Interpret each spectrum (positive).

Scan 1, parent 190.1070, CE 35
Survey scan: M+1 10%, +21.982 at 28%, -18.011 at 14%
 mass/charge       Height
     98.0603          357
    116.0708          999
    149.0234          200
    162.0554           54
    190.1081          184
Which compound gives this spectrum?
Composition C8H16NO4+; not identified further. Likely class: Carboxylic acids and derivatives. Elutes at 18 s.
Fragment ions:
190.1081 = precursor
116.0708 = C5H10NO2+ loss of C3H6O2
98.0603 = C5H8NO+ loss of C3H8O3

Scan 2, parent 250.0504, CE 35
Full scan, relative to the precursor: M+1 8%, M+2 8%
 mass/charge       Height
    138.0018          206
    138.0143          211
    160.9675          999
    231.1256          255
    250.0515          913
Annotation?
Composition C7H17KNO4S+; not identified further. This ion alone may not settle the call. Elutes at 35 s.
Fragment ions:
250.0515 = precursor
160.9675 = C3H6KO3S+ loss of C4H11NO

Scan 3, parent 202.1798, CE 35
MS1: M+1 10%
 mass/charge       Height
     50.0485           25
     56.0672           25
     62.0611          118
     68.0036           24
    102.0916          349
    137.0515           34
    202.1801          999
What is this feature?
Composition C11H24NO2+; not identified further. Elutes at 18 s.
Fragment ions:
202.1801 = precursor
102.0916 = C5H12NO+
62.0611 = C2H8NO+

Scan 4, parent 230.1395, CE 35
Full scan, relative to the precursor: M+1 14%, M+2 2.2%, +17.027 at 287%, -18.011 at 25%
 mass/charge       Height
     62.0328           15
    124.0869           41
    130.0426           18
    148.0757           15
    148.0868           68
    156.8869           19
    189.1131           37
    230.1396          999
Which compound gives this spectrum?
Composition C12H16N5+; not identified further. Elutes at 42 s.
Fragment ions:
230.1396 = precursor
189.1131 = C10H13N4+ loss of C2H3N
148.0868 = C8H10N3+ loss of C4H6N2
124.0869 = C6H10N3+

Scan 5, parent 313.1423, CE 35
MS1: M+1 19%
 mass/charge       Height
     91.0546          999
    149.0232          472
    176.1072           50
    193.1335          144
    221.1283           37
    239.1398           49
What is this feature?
Unassigned. Elutes at 62 s.

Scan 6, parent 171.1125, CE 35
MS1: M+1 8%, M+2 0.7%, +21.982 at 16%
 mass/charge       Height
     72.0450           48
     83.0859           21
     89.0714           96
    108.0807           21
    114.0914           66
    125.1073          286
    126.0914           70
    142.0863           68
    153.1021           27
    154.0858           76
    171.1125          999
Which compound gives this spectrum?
Composition C8H15N2O2+; not identified further. Elutes at 5 s.
Fragment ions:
171.1125 = precursor
154.0858 = C8H12NO2+ loss of NH3
153.1021 = C8H13N2O+ loss of H2O
142.0863 = C7H12NO2+ loss of CH3N
126.0914 = C7H12NO+ loss of CH3NO
125.1073 = C7H13N2+ loss of CH2O2
114.0914 = C6H12NO+ loss of C2H3NO
108.0807 = C7H10N+ loss of CH5NO2
89.0714 = C3H9N2O+ loss of C5H6O
83.0859 = C6H11+ loss of C2H4N2O2
72.0450 = C3H6NO+ loss of C5H9NO
Chance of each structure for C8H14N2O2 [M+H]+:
1,5-diazecane-2,6-dione, O=C1CCCCNC(=O)CCN1 (0.10)
other (0.90)

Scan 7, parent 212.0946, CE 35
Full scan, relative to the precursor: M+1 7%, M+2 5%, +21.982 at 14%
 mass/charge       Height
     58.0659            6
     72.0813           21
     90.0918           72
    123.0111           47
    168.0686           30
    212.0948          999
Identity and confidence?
Composition C7H18NO4S+; not identified further. Likely class: Organic sulfonic acids and derivatives. Elutes at 5 s.
Fragment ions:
212.0948 = precursor
168.0686 = C5H14NO3S+ loss of C2H4O
123.0111 = C3H7O3S+ loss of C4H11NO
90.0918 = C4H12NO+
72.0813 = C4H10N+
58.0659 = C3H8N+

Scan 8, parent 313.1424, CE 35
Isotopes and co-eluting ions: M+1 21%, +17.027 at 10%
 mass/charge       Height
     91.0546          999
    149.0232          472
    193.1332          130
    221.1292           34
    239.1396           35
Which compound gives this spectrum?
Not annotated. Elutes at 38 s.

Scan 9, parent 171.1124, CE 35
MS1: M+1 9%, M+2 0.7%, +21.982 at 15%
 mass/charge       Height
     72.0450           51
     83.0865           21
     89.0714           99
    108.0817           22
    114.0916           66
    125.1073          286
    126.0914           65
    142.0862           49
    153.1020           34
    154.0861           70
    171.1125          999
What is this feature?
Composition C8H15N2O2+; not identified further. Elutes at 28 s.
Fragment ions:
171.1125 = precursor
154.0861 = C8H12NO2+ loss of NH3
153.1020 = C8H13N2O+ loss of H2O
142.0862 = C7H12NO2+ loss of CH3N
126.0914 = C7H12NO+ loss of CH3NO
125.1073 = C7H13N2+ loss of CH2O2
114.0916 = C6H12NO+ loss of C2H3NO
108.0817 = C7H10N+ loss of CH5NO2
89.0714 = C3H9N2O+ loss of C5H6O
83.0865 = C6H11+ loss of C2H4N2O2
72.0450 = C3H6NO+ loss of C5H9NO
Chance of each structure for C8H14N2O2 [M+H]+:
1,5-diazecane-2,6-dione, O=C1CCCCNC(=O)CCN1 (0.10)
other (0.90)

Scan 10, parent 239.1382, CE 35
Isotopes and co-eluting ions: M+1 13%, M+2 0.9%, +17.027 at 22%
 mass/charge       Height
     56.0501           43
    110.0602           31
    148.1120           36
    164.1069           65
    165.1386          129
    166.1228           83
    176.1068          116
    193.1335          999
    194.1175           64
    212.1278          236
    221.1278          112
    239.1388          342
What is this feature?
Composition C12H19N2O3+; not identified further. Likely class: Carboxylic acids and derivatives. Elutes at 8 s.
Fragment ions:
239.1388 = precursor
221.1278 = C12H17N2O2+ loss of H2O
212.1278 = C11H18NO3+ loss of HCN
194.1175 = C11H16NO2+ loss of CH3NO
193.1335 = C11H17N2O+ loss of CH2O2
176.1068 = C11H14NO+ loss of CH5NO2
166.1228 = C10H16NO+ loss of C2H3NO2
165.1386 = C10H17N2+ loss of C2H2O3
164.1069 = C10H14NO+ loss of C2H5NO2
56.0501 = C3H6N+
Chance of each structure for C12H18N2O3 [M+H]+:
O=C(O)C1C2CNCC(C2)C2CCCC(=O)N21 (0.04)
2-amino-6-(2-formyl-5-methylpyrrol-1-yl)hexanoic acid, Cc1ccc(C=O)n1CCCCC(N)C(=O)O (in silico) (0.04)
O=C(O)C1CC2(CN1)CC1(CCCC1)NC2=O (0.03)
other (0.89)

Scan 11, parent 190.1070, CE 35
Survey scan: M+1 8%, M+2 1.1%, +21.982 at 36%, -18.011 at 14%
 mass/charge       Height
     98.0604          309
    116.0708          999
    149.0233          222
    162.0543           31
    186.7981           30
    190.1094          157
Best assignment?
Composition C8H16NO4+; not identified further. Likely class: Carboxylic acids and derivatives. Elutes at 42 s.
Fragment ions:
190.1094 = precursor
116.0708 = C5H10NO2+ loss of C3H6O2
98.0604 = C5H8NO+ loss of C3H8O3

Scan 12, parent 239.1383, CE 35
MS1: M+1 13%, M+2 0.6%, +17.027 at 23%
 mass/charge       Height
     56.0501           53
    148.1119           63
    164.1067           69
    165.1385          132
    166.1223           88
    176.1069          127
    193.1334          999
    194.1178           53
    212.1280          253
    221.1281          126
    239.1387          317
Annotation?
Composition C12H19N2O3+; not identified further. Likely class: Carboxylic acids and derivatives. Elutes at 32 s.
Fragment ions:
239.1387 = precursor
221.1281 = C12H17N2O2+ loss of H2O
212.1280 = C11H18NO3+ loss of HCN
194.1178 = C11H16NO2+ loss of CH3NO
193.1334 = C11H17N2O+ loss of CH2O2
176.1069 = C11H14NO+ loss of CH5NO2
166.1223 = C10H16NO+ loss of C2H3NO2
165.1385 = C10H17N2+ loss of C2H2O3
164.1067 = C10H14NO+ loss of C2H5NO2
148.1119 = C10H14N+ loss of C2H5NO3
56.0501 = C3H6N+
Chance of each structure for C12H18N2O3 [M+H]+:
O=C(O)C1C2CNCC(C2)C2CCCC(=O)N21 (0.04)
2-amino-6-(2-formyl-5-methylpyrrol-1-yl)hexanoic acid, Cc1ccc(C=O)n1CCCCC(N)C(=O)O (in silico) (0.04)
O=C(O)C1CC2(CN1)CC1(CCCC1)NC2=O (0.03)
other (0.89)

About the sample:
Organism or sample type: Mus musculus
Acquired on: Thermo Q Exactive Orbitrap
Genotype: Akita diabetic dam
Health: diabetic pregnancy (hyperglycemic)
Treatment: 13C-glucose infusion of dam for 3 hours
Time: embryonic day 10
Material: fetal heart
Run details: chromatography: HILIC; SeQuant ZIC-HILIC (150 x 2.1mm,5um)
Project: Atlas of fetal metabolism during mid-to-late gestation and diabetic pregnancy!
